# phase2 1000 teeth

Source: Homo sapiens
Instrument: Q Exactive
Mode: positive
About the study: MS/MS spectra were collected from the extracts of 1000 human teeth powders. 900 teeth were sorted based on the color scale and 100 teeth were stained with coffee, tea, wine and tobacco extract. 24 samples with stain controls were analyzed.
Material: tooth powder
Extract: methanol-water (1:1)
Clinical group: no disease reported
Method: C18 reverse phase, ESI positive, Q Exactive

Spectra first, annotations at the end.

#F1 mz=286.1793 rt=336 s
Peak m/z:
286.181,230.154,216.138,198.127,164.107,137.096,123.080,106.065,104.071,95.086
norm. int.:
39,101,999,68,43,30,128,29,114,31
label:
precursor,C15H20NO+,C14H18NO+,C14H16N+,C10H14NO+,-,C8H11O+,-,C4H10NO2+,-
#F2 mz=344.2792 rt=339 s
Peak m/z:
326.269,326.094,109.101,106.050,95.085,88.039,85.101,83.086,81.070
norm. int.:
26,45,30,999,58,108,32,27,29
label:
C19H36NO3+,-,C8H13+,C3H8NO3+,C7H11+,C3H6NO2+,C6H13+,C6H11+,C6H9+
#F3 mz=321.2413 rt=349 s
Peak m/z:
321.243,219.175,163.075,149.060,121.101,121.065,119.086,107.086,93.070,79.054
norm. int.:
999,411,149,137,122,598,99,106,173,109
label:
precursor,C15H23O+,C10H11O2+,C9H9O2+,C9H13+,C8H9O+,C9H11+,C8H11+,C7H9+,C6H7+
#F4 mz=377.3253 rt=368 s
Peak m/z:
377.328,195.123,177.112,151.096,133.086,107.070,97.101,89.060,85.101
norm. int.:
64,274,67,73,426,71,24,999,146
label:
precursor,C8H19O5+,-,C6H15O4+,-,C4H11O3+,-,-,C6H13+
#F5 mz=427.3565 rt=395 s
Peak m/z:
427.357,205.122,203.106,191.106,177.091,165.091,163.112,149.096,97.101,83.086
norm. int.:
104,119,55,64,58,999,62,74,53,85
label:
precursor,C13H17O2+,C13H15O2+,C12H15O2+,C11H13O2+,C10H13O2+,C11H15O+,C10H13O+,C7H13+,C6H11+
#F6 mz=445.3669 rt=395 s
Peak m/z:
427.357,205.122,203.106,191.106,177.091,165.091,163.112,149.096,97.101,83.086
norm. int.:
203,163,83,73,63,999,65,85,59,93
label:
C29H47O2+,C13H17O2+,C13H15O2+,C12H15O2+,C11H13O2+,C10H13O2+,C11H15O+,C10H13O+,C7H13+,C6H11+
#F7 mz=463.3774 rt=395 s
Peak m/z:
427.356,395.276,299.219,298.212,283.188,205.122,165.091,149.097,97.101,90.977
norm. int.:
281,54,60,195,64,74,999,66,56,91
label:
C29H47O2+,-,-,-,-,C13H17O2+,C10H13O2+,C10H13O+,C7H13+,-

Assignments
F1 (286.1793): Ion formula probably C18H24NO2+.
F2 (344.2792): [M+H]+ of Ser-C16:0 (C19H37NO4); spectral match. C(CCC)CCCCCCCCCCCC(=O)NC(CO)C(=O)O Branching and double-bond position are not determined by this spectrum.
F3 (321.2413): Ion formula probably C20H33O3+.
F4 (377.3253): The ion is C21H45O5+.
F5 (427.3565): The ion is C29H47O2+. Co-elutes with F6, which gives this ion as a fragment: possibly formed in the source.
F6 (445.3669): The ion is C29H49O3+. Class: Prenol lipids.
F7 (463.3774): Ion C29H51O4+, likely [M+H]+ of C29H50O4; structure open. Class: Prenol lipids.
Ranked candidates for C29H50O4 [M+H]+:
Cc1c(C)c2c(c(C)c1O)CCC(C)(CCCC(C)CCCC(C)(O)CCCC(C)(C)O)O2, p=45%
Cc1c(C)c2c(c(C)c1O)CCC(C)(CCCC(C)CC(O)CC(C)CCCC(C)(C)O)O2, p=7%
CC1=C(C)C(=O)C(CCC(C)(O)CCCC(C)CCCC(C)CCCC(C)CO)=C(C)C1=O, p=4%
not listed, p=44%
